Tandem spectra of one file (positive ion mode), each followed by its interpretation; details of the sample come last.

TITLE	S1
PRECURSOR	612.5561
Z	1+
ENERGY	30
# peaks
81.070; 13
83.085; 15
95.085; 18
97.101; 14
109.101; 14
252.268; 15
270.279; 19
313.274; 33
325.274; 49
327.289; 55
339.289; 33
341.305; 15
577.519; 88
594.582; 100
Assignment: [M+NH4]+ of DG 34:1, C37H70O5 (rule-based lipid annotation). Retention 17.1 min.
Fragment ions: 81.070 = C6H9+ | 83.085 = C6H11+ | 95.085 = C7H11+ | 97.101 = C7H13+ | 109.101 = C8H13+ | 252.268 = C17H34N+ | 270.279 = C17H36NO+ | 313.274 = C19H37O3+ | 325.274 = C20H37O3+ | 327.289 = C20H39O3+ | 339.289 = C21H39O3+ | 341.305 = C21H41O3+ | 577.519 = C37H69O4+ (H2O + NH3 lost)

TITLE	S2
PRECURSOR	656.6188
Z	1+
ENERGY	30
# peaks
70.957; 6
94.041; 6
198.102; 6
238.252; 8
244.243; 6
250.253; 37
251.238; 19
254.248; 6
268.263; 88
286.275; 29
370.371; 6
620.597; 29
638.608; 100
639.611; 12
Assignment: Lipid Cer 40:0;O4 (C40H81NO5, [M+H]+); chains and positions are not fixed. Retention 17.1 min.
Fragment ions: 238.252 = C16H32N+ | 250.253 = C17H32N+ | 268.263 = C17H34NO+ | 620.597 = C40H78NO3+ (2 H2O lost) | 638.608 = C40H80NO4+ (H2O lost)

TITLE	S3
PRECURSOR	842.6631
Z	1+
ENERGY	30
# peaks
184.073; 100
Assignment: Lipid: PC 40:2 (C48H92NO8P, [M+H]+). Only the total of carbons and double bonds is known. Retention 17.1 min.
Fragment ions: 184.073 = C5H15NO4P+

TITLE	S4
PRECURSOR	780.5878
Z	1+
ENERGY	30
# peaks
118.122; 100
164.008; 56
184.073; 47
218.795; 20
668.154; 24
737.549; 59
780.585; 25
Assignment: Lipid PE O-38:2 (C43H84NO7P, [M+Na]+); chains and positions are not fixed. This ion alone may not settle the call. Retention 17.1 min.
Fragment ions: 118.122 = C6H16NO+ | 164.008 = C2H8NNaO4P+ | 780.585 = C43H84NNaO7P+ precursor

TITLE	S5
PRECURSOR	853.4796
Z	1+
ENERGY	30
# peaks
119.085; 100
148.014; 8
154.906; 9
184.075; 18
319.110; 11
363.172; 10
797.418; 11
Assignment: No annotation. Retention 17.1 min.

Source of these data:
Source: Caenorhabditis elegans
Mass spectrometer: Thermo Orbitrap ID-X Tribrid
Study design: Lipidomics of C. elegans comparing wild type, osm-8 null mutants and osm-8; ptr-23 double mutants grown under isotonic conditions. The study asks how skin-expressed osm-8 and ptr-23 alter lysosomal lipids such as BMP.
This injection: genotype: wild type; medium: NGM plates with OP50, 51 mM NaCl; method: positive mode lipidomics, C18; time: day 1 adult; material: whole worms (day 1 adults)
Title: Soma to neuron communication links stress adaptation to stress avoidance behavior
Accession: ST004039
